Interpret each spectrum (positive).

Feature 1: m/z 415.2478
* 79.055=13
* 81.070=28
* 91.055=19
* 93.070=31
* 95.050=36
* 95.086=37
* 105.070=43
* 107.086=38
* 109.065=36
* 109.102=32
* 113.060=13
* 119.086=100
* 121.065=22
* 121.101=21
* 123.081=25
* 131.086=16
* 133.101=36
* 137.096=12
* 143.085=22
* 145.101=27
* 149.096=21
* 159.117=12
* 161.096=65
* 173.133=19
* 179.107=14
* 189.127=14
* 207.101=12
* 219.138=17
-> Ion formula C25H35O5+; adduct and structure open. RT 13.4 min.
Peaks: m/z 79.055 C6H7+; m/z 81.070 C6H9+; m/z 91.055 C7H7+; m/z 93.070 C7H9+; m/z 95.050 C6H7O+; m/z 95.086 C7H11+; m/z 105.070 C8H9+; m/z 107.086 C8H11+; m/z 109.065 C7H9O+; m/z 109.102 C8H13+; m/z 113.060 C6H9O2+; m/z 119.086 C9H11+; m/z 121.065 C8H9O+; m/z 121.101 C9H13+; m/z 123.081 C8H11O+; m/z 131.086 C10H11+; m/z 133.101 C10H13+; m/z 137.096 C9H13O+; m/z 143.085 C11H11+; m/z 145.101 C11H13+; m/z 149.096 C10H13O+; m/z 159.117 C12H15+; m/z 161.096 C11H13O+; m/z 173.133 C13H17+; m/z 179.107 C11H15O2+; m/z 189.127 C13H17O+; m/z 219.138 C14H19O2+

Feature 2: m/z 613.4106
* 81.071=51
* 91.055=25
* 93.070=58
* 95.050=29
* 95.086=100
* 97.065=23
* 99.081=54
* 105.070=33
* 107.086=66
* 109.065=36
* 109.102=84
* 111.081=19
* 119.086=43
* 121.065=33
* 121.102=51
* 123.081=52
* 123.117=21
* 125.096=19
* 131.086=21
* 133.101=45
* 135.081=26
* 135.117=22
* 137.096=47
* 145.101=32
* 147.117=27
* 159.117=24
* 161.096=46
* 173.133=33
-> Level 3: related to the [M+H]+ ion of carbenoxolone, CC1(C(=O)O)CCC2(C)CCC3(C)C(=CC(=O)C4C5(C)CCC(OC(=O)CCC(=O)O)C(C)(C)C5CCC43C)C2C1, with +C3H6 (+42.0470 Da). That gives C37H56O7 ([M+H]+). The formula is firmer than the structure. RT 13.0 min.
Peaks: m/z 81.071 C6H9+; m/z 91.055 C7H7+; m/z 93.070 C7H9+; m/z 95.050 C6H7O+; m/z 95.086 C7H11+; m/z 97.065 C6H9O+; m/z 105.070 C8H9+; m/z 107.086 C8H11+; m/z 109.065 C7H9O+; m/z 109.102 C8H13+; m/z 119.086 C9H11+; m/z 121.065 C8H9O+; m/z 121.102 C9H13+; m/z 123.081 C8H11O+; m/z 123.117 C9H15+; m/z 125.096 C8H13O+; m/z 131.086 C10H11+; m/z 133.101 C10H13+; m/z 135.081 C9H11O+; m/z 135.117 C10H15+; m/z 137.096 C9H13O+; m/z 145.101 C11H13+; m/z 147.117 C11H15+; m/z 159.117 C12H15+; m/z 161.096 C11H13O+; m/z 173.133 C13H17+

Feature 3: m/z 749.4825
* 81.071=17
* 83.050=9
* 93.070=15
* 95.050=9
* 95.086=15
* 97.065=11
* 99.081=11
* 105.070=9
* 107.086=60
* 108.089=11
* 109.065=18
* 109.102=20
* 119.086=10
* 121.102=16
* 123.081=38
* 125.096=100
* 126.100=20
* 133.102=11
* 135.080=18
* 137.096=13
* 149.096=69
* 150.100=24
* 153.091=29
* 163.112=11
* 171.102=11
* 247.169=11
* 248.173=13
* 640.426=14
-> Ion formula C42H69O11+; adduct and structure open. RT 13.3 min.
Peaks: m/z 81.071 C6H9+; m/z 83.050 C5H7O+; m/z 93.070 C7H9+; m/z 95.050 C6H7O+; m/z 95.086 C7H11+; m/z 97.065 C6H9O+; m/z 99.081 C6H11O+; m/z 105.070 C8H9+; m/z 107.086 C8H11+; m/z 109.065 C7H9O+; m/z 109.102 C8H13+; m/z 119.086 C9H11+; m/z 121.102 C9H13+; m/z 123.081 C8H11O+; m/z 125.096 C8H13O+; m/z 133.102 C10H13+; m/z 135.080 C9H11O+; m/z 137.096 C9H13O+; m/z 149.096 C10H13O+; m/z 153.091 C9H13O2+; m/z 163.112 C11H15O+; m/z 171.102 C9H15O3+; m/z 247.169 C16H23O2+

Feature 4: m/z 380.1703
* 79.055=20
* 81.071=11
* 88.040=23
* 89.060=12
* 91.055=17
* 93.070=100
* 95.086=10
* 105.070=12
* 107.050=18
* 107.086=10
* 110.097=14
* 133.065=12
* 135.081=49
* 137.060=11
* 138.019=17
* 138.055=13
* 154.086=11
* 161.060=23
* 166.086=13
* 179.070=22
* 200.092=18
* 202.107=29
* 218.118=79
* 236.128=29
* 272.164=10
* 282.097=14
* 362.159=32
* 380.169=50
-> Ion C19H26NO7+, likely [M+H]+ of C19H25NO7; structure open. RT 13.1 min.
Peaks: m/z 79.055 C6H7+; m/z 81.071 C6H9+; m/z 88.040 C3H6NO2+; m/z 89.060 C4H9O2+; m/z 91.055 C7H7+; m/z 93.070 C7H9+; m/z 95.086 C7H11+; m/z 105.070 C8H9+; m/z 107.050 C7H7O+; m/z 107.086 C8H11+; m/z 110.097 C7H12N+; m/z 133.065 C9H9O+; m/z 135.081 C9H11O+; m/z 137.060 C8H9O2+; m/z 138.019 C6H4NO3+; m/z 138.055 C7H8NO2+; m/z 154.086 C8H12NO2+; m/z 161.060 C10H9O2+; m/z 166.086 C9H12NO2+; m/z 179.070 C10H11O3+; m/z 200.092 C9H14NO4+; m/z 202.107 C9H16NO4+; m/z 218.118 C13H16NO2+; m/z 236.128 C13H18NO3+; m/z 272.164 C17H22NO2+; m/z 282.097 C13H16NO6+ loss of C6H10O; m/z 380.169 precursor

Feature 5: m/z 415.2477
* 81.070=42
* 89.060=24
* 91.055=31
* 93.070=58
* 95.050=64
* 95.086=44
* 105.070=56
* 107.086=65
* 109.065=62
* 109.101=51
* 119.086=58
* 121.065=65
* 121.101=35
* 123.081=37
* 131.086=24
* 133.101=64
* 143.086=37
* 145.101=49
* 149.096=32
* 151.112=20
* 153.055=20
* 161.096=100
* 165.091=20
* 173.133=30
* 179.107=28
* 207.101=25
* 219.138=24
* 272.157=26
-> Ion formula C25H35O5+; adduct and structure open. RT 13.0 min.
Peaks: m/z 81.070 C6H9+; m/z 91.055 C7H7+; m/z 93.070 C7H9+; m/z 95.050 C6H7O+; m/z 95.086 C7H11+; m/z 105.070 C8H9+; m/z 107.086 C8H11+; m/z 109.065 C7H9O+; m/z 109.101 C8H13+; m/z 119.086 C9H11+; m/z 121.065 C8H9O+; m/z 121.101 C9H13+; m/z 123.081 C8H11O+; m/z 131.086 C10H11+; m/z 133.101 C10H13+; m/z 143.086 C11H11+; m/z 145.101 C11H13+; m/z 149.096 C10H13O+; m/z 151.112 C10H15O+; m/z 153.055 C8H9O3+; m/z 161.096 C11H13O+; m/z 165.091 C10H13O2+; m/z 173.133 C13H17+; m/z 179.107 C11H15O2+; m/z 207.101 C12H15O3+; m/z 219.138 C14H19O2+

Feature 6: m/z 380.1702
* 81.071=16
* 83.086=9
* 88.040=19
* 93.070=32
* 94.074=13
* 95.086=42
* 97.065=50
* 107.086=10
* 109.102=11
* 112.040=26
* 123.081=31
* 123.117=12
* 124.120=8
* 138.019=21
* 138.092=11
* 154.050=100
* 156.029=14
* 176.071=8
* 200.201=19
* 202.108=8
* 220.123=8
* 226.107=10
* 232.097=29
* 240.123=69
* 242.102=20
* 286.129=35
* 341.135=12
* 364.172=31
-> Ion C19H26NO7+, likely [M+H]+ of C19H25NO7; structure open. RT 14.2 min.
Peaks: m/z 81.071 C6H9+; m/z 83.086 C6H11+; m/z 88.040 C3H6NO2+; m/z 93.070 C7H9+; m/z 95.086 C7H11+; m/z 97.065 C6H9O+; m/z 107.086 C8H11+; m/z 109.102 C8H13+; m/z 112.040 C5H6NO2+; m/z 123.081 C8H11O+; m/z 123.117 C9H15+; m/z 138.019 C6H4NO3+; m/z 138.092 C8H12NO+; m/z 154.050 C7H8NO3+; m/z 156.029 C6H6NO4+; m/z 176.071 C10H10NO2+; m/z 202.108 C9H16NO4+; m/z 226.107 C11H16NO4+; m/z 232.097 C13H14NO3+; m/z 240.123 C12H18NO4+; m/z 242.102 C11H16NO5+; m/z 286.129 C13H20NO6+ loss of C6H6O

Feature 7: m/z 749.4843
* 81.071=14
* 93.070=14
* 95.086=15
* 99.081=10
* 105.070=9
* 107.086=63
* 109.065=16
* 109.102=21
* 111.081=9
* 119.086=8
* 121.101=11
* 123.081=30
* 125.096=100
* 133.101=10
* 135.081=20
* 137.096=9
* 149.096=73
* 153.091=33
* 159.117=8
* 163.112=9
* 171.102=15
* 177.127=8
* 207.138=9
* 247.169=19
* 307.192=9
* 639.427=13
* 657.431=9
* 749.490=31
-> Ion formula C42H69O11+; adduct and structure open. RT 13.2 min.
Peaks: m/z 81.071 C6H9+; m/z 93.070 C7H9+; m/z 95.086 C7H11+; m/z 99.081 C6H11O+; m/z 105.070 C8H9+; m/z 107.086 C8H11+; m/z 109.065 C7H9O+; m/z 109.102 C8H13+; m/z 111.081 C7H11O+; m/z 119.086 C9H11+; m/z 121.101 C9H13+; m/z 123.081 C8H11O+; m/z 125.096 C8H13O+; m/z 133.101 C10H13+; m/z 135.081 C9H11O+; m/z 137.096 C9H13O+; m/z 149.096 C10H13O+; m/z 153.091 C9H13O2+; m/z 159.117 C12H15+; m/z 163.112 C11H15O+; m/z 171.102 C9H15O3+; m/z 177.127 C12H17O+; m/z 207.138 C13H19O2+; m/z 307.192 C18H27O4+; m/z 639.427 C39H59O7+; m/z 749.490 precursor

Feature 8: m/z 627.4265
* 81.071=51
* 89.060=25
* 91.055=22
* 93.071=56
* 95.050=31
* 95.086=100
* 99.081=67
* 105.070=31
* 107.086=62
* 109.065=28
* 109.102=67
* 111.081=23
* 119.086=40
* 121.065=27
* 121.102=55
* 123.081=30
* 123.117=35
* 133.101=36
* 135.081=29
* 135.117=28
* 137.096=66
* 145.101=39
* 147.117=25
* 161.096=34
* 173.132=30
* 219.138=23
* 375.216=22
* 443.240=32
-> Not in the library, but it fragments like carbenoxolone (CC1(C(=O)O)CCC2(C)CCC3(C)C(=CC(=O)C4C5(C)CCC(OC(=O)CCC(=O)O)C(C)(C)C5CCC43C)C2C1) offset by +56.0626 = +C4H8. Ion C38H59O7+, neutral C38H58O7. The scaffold is a hypothesis. RT 13.3 min.
Peaks: m/z 81.071 C6H9+; m/z 91.055 C7H7+; m/z 93.071 C7H9+; m/z 95.050 C6H7O+; m/z 95.086 C7H11+; m/z 105.070 C8H9+; m/z 107.086 C8H11+; m/z 109.065 C7H9O+; m/z 109.102 C8H13+; m/z 111.081 C7H11O+; m/z 119.086 C9H11+; m/z 121.065 C8H9O+; m/z 121.102 C9H13+; m/z 123.081 C8H11O+; m/z 123.117 C9H15+; m/z 133.101 C10H13+; m/z 135.081 C9H11O+; m/z 135.117 C10H15+; m/z 145.101 C11H13+; m/z 147.117 C11H15+; m/z 161.096 C11H13O+; m/z 173.132 C13H17+

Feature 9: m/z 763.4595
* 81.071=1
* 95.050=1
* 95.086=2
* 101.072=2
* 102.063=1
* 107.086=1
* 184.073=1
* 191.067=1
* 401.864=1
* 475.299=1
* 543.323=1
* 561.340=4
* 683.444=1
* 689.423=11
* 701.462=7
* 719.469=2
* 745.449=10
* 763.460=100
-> Ion C40H68NaO12+, likely [M+Na]+ of C40H68O12; structure open. RT 13.3 min.
Peaks: m/z 81.071 C6H9+; m/z 95.050 C6H7O+; m/z 95.086 C7H11+; m/z 107.086 C8H11+; m/z 561.340 C30H50NaO8+; m/z 689.423 C37H62NaO10+ loss of C3H6O2; m/z 701.462 C39H66NaO9+ loss of CH2O3; m/z 745.449 C40H66NaO11+ loss of H2O; m/z 763.460 precursor

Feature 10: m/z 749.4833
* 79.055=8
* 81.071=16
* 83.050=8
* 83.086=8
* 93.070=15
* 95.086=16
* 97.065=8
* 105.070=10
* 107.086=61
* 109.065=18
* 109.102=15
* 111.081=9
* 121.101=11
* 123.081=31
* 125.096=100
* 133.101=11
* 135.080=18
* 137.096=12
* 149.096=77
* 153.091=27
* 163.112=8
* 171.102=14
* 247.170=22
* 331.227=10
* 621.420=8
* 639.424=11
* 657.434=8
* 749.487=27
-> Ion formula C42H69O11+; adduct and structure open. RT 13.3 min.
Peaks: m/z 79.055 C6H7+; m/z 81.071 C6H9+; m/z 83.050 C5H7O+; m/z 83.086 C6H11+; m/z 93.070 C7H9+; m/z 95.086 C7H11+; m/z 97.065 C6H9O+; m/z 105.070 C8H9+; m/z 107.086 C8H11+; m/z 109.065 C7H9O+; m/z 109.102 C8H13+; m/z 111.081 C7H11O+; m/z 121.101 C9H13+; m/z 123.081 C8H11O+; m/z 125.096 C8H13O+; m/z 133.101 C10H13+; m/z 135.080 C9H11O+; m/z 137.096 C9H13O+; m/z 149.096 C10H13O+; m/z 153.091 C9H13O2+; m/z 163.112 C11H15O+; m/z 171.102 C9H15O3+; m/z 247.170 C16H23O2+; m/z 331.227 C21H31O3+; m/z 749.487 precursor

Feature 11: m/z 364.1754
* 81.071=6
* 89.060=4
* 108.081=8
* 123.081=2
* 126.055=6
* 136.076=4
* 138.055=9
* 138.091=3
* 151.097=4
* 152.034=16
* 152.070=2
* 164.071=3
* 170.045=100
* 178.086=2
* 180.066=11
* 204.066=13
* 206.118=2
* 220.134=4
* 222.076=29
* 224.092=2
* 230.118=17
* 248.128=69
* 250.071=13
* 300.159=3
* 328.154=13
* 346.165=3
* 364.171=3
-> Ion C19H26NO6+, likely [M+H]+ of C19H25NO6; structure open. RT 14.0 min.
Peaks: m/z 81.071 C6H9+; m/z 108.081 C7H10N+; m/z 126.055 C6H8NO2+; m/z 138.055 C7H8NO2+; m/z 152.034 C7H6NO3+; m/z 170.045 C7H8NO4+; m/z 180.066 C9H10NO3+; m/z 204.066 C11H10NO3+; m/z 222.076 C11H12NO4+; m/z 230.118 C14H16NO2+; m/z 248.128 C14H18NO3+; m/z 250.071 C12H12NO5+; m/z 328.154 C19H22NO4+ loss of 2 H2O

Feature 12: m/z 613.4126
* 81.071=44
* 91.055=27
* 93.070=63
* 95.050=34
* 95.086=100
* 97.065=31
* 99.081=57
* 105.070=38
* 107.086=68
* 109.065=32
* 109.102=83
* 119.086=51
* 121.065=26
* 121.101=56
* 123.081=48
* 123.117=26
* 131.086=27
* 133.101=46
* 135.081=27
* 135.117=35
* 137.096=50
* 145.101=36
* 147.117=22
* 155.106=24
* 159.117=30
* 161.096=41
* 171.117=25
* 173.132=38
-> Ion formula C37H57O7+; adduct and structure open. RT 13.4 min.
Peaks: m/z 81.071 C6H9+; m/z 91.055 C7H7+; m/z 93.070 C7H9+; m/z 95.050 C6H7O+; m/z 95.086 C7H11+; m/z 97.065 C6H9O+; m/z 99.081 C6H11O+; m/z 105.070 C8H9+; m/z 107.086 C8H11+; m/z 109.065 C7H9O+; m/z 109.102 C8H13+; m/z 119.086 C9H11+; m/z 121.065 C8H9O+; m/z 121.101 C9H13+; m/z 123.081 C8H11O+; m/z 123.117 C9H15+; m/z 131.086 C10H11+; m/z 133.101 C10H13+; m/z 135.081 C9H11O+; m/z 135.117 C10H15+; m/z 137.096 C9H13O+; m/z 145.101 C11H13+; m/z 147.117 C11H15+; m/z 155.106 C9H15O2+; m/z 159.117 C12H15+; m/z 161.096 C11H13O+; m/z 171.117 C13H15+; m/z 173.132 C13H17+

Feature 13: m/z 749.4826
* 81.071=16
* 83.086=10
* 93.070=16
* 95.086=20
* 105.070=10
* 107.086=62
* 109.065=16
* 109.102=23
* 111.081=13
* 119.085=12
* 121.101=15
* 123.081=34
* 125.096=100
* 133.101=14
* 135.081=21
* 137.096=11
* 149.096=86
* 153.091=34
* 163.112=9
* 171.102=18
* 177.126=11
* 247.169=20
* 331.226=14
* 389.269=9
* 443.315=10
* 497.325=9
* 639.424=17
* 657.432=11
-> Ion formula C42H69O11+; adduct and structure open. RT 13.2 min.
Peaks: m/z 81.071 C6H9+; m/z 83.086 C6H11+; m/z 93.070 C7H9+; m/z 95.086 C7H11+; m/z 105.070 C8H9+; m/z 107.086 C8H11+; m/z 109.065 C7H9O+; m/z 109.102 C8H13+; m/z 111.081 C7H11O+; m/z 119.085 C9H11+; m/z 121.101 C9H13+; m/z 123.081 C8H11O+; m/z 125.096 C8H13O+; m/z 133.101 C10H13+; m/z 135.081 C9H11O+; m/z 137.096 C9H13O+; m/z 149.096 C10H13O+; m/z 153.091 C9H13O2+; m/z 163.112 C11H15O+; m/z 171.102 C9H15O3+; m/z 247.169 C16H23O2+; m/z 389.269 C24H37O4+

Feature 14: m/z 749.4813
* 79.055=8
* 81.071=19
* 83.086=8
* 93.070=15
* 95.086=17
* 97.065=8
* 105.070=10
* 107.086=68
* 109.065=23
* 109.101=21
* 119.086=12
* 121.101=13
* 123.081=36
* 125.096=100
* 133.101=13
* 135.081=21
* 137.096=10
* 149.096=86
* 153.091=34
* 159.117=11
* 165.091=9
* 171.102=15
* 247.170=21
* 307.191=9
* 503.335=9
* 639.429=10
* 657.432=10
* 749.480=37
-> Ion formula C42H69O11+; adduct and structure open. RT 13.2 min.
Peaks: m/z 79.055 C6H7+; m/z 81.071 C6H9+; m/z 83.086 C6H11+; m/z 93.070 C7H9+; m/z 95.086 C7H11+; m/z 97.065 C6H9O+; m/z 105.070 C8H9+; m/z 107.086 C8H11+; m/z 109.065 C7H9O+; m/z 109.101 C8H13+; m/z 119.086 C9H11+; m/z 121.101 C9H13+; m/z 123.081 C8H11O+; m/z 125.096 C8H13O+; m/z 133.101 C10H13+; m/z 135.081 C9H11O+; m/z 137.096 C9H13O+; m/z 149.096 C10H13O+; m/z 153.091 C9H13O2+; m/z 159.117 C12H15+; m/z 165.091 C10H13O2+; m/z 171.102 C9H15O3+; m/z 247.170 C16H23O2+; m/z 307.191 C18H27O4+; m/z 639.429 C39H59O7+; m/z 749.480 precursor

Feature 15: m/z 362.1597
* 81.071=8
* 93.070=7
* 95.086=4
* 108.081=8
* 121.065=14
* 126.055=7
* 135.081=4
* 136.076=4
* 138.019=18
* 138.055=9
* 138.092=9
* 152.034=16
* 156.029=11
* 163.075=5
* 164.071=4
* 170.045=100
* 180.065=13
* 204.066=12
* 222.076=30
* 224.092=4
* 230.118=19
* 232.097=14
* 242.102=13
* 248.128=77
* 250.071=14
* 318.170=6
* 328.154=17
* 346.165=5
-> Ion formula C19H24NO6+; adduct and structure open. RT 13.1 min.
Peaks: m/z 81.071 C6H9+; m/z 93.070 C7H9+; m/z 95.086 C7H11+; m/z 108.081 C7H10N+; m/z 121.065 C8H9O+; m/z 126.055 C6H8NO2+; m/z 135.081 C9H11O+; m/z 136.076 C8H10NO+; m/z 138.019 C6H4NO3+; m/z 138.055 C7H8NO2+; m/z 138.092 C8H12NO+; m/z 152.034 C7H6NO3+; m/z 156.029 C6H6NO4+; m/z 163.075 C10H11O2+; m/z 164.071 C9H10NO2+; m/z 170.045 C7H8NO4+; m/z 180.065 C9H10NO3+; m/z 204.066 C11H10NO3+; m/z 222.076 C11H12NO4+; m/z 230.118 C14H16NO2+; m/z 232.097 C13H14NO3+; m/z 242.102 C11H16NO5+; m/z 248.128 C14H18NO3+; m/z 250.071 C12H12NO5+

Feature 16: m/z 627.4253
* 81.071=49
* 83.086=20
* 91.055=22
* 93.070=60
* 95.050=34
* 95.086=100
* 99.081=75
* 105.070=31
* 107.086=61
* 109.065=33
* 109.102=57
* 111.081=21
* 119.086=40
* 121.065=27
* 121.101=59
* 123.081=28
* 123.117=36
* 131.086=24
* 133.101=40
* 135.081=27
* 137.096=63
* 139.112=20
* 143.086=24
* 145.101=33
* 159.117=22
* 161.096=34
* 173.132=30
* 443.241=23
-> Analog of carbenoxolone (CC1(C(=O)O)CCC2(C)CCC3(C)C(=CC(=O)C4C5(C)CCC(OC(=O)CCC(=O)O)C(C)(C)C5CCC43C)C2C1); mass difference +56.0626, +C4H8. So [M+H]+ of C38H58O7. The formula is firmer than the structure. RT 13.3 min.
Peaks: m/z 81.071 C6H9+; m/z 83.086 C6H11+; m/z 91.055 C7H7+; m/z 93.070 C7H9+; m/z 95.050 C6H7O+; m/z 95.086 C7H11+; m/z 105.070 C8H9+; m/z 107.086 C8H11+; m/z 109.065 C7H9O+; m/z 109.102 C8H13+; m/z 111.081 C7H11O+; m/z 119.086 C9H11+; m/z 121.065 C8H9O+; m/z 121.101 C9H13+; m/z 123.081 C8H11O+; m/z 123.117 C9H15+; m/z 131.086 C10H11+; m/z 133.101 C10H13+; m/z 135.081 C9H11O+; m/z 139.112 C9H15O+; m/z 143.086 C11H11+; m/z 145.101 C11H13+; m/z 159.117 C12H15+; m/z 161.096 C11H13O+; m/z 173.132 C13H17+

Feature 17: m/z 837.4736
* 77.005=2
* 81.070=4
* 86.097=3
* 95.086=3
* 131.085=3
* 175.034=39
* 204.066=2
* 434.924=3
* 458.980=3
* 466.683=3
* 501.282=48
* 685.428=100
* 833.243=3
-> Unassigned. RT 13.2 min.

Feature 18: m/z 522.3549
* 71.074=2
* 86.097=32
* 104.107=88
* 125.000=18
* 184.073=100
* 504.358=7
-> LPC 18:1, C26H52NO7P, [M+H]+; lysophosphatidylcholine by its class-specific fragments. RT 13.7 min.
Peaks: m/z 86.097 C5H12N+; m/z 104.107 C5H14NO+; m/z 125.000 C2H6O4P+; m/z 184.073 C5H15NO4P+

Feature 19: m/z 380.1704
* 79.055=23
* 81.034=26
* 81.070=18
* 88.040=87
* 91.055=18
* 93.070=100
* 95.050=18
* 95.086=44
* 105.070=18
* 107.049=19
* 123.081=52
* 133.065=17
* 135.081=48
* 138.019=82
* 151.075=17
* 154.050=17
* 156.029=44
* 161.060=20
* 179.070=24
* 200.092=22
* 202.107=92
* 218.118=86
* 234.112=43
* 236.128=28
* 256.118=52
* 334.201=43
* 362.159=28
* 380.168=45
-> Ion C19H26NO7+, likely [M+H]+ of C19H25NO7; structure open. RT 13.9 min.
Peaks: m/z 79.055 C6H7+; m/z 81.034 C5H5O+; m/z 81.070 C6H9+; m/z 88.040 C3H6NO2+; m/z 91.055 C7H7+; m/z 93.070 C7H9+; m/z 95.050 C6H7O+; m/z 95.086 C7H11+; m/z 105.070 C8H9+; m/z 107.049 C7H7O+; m/z 123.081 C8H11O+; m/z 133.065 C9H9O+; m/z 135.081 C9H11O+; m/z 138.019 C6H4NO3+; m/z 151.075 C9H11O2+; m/z 154.050 C7H8NO3+; m/z 156.029 C6H6NO4+; m/z 161.060 C10H9O2+; m/z 179.070 C10H11O3+; m/z 200.092 C9H14NO4+; m/z 202.107 C9H16NO4+; m/z 218.118 C13H16NO2+; m/z 234.112 C13H16NO3+; m/z 236.128 C13H18NO3+; m/z 256.118 C12H18NO5+; m/z 380.168 precursor

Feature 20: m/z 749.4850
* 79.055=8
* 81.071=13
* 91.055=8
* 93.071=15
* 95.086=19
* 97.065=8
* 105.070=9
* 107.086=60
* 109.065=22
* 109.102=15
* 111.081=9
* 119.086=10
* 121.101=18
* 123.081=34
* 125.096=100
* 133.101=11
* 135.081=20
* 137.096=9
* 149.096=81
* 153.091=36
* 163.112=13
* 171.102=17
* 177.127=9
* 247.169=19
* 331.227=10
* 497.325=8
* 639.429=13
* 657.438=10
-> Ion formula C42H69O11+; adduct and structure open. RT 13.4 min.
Peaks: m/z 79.055 C6H7+; m/z 81.071 C6H9+; m/z 91.055 C7H7+; m/z 93.071 C7H9+; m/z 95.086 C7H11+; m/z 97.065 C6H9O+; m/z 105.070 C8H9+; m/z 107.086 C8H11+; m/z 109.065 C7H9O+; m/z 109.102 C8H13+; m/z 111.081 C7H11O+; m/z 119.086 C9H11+; m/z 121.101 C9H13+; m/z 123.081 C8H11O+; m/z 125.096 C8H13O+; m/z 133.101 C10H13+; m/z 135.081 C9H11O+; m/z 137.096 C9H13O+; m/z 149.096 C10H13O+; m/z 153.091 C9H13O2+; m/z 163.112 C11H15O+; m/z 171.102 C9H15O3+; m/z 177.127 C12H17O+; m/z 247.169 C16H23O2+; m/z 331.227 C21H31O3+; m/z 657.438 C39H61O8+ loss of C3H8O3

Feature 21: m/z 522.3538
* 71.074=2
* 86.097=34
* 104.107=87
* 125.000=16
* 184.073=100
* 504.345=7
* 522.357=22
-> Level 3: LPC 18:1 | C26H52NO7P | [M+H]+. RT 13.6 min.
Peaks: m/z 86.097 C5H12N+; m/z 104.107 C5H14NO+; m/z 125.000 C2H6O4P+; m/z 184.073 C5H15NO4P+; m/z 504.345 C26H51NO6P+ loss of H2O; m/z 522.357 precursor

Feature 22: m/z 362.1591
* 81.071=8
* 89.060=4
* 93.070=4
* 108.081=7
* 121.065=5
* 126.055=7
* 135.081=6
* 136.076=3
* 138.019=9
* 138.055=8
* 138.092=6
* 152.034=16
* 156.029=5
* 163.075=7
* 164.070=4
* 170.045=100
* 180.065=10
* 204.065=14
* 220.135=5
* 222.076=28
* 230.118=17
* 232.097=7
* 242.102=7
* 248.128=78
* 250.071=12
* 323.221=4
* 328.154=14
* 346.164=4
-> Ion formula C19H24NO6+; adduct and structure open. RT 13.5 min.
Peaks: m/z 81.071 C6H9+; m/z 108.081 C7H10N+; m/z 121.065 C8H9O+; m/z 126.055 C6H8NO2+; m/z 135.081 C9H11O+; m/z 138.019 C6H4NO3+; m/z 138.055 C7H8NO2+; m/z 138.092 C8H12NO+; m/z 152.034 C7H6NO3+; m/z 156.029 C6H6NO4+; m/z 163.075 C10H11O2+; m/z 164.070 C9H10NO2+; m/z 170.045 C7H8NO4+; m/z 180.065 C9H10NO3+; m/z 204.065 C11H10NO3+; m/z 222.076 C11H12NO4+; m/z 230.118 C14H16NO2+; m/z 232.097 C13H14NO3+; m/z 242.102 C11H16NO5+; m/z 248.128 C14H18NO3+; m/z 250.071 C12H12NO5+

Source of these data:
Listed for the study as a whole: Fungi, Bacteria, Eukaryota
Preparation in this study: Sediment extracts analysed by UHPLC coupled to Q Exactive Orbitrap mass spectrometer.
Sample: material: ocean sediment; method: UHPLC Q Exactive Orbitrap
Dataset: Ocean Sediments
MassIVE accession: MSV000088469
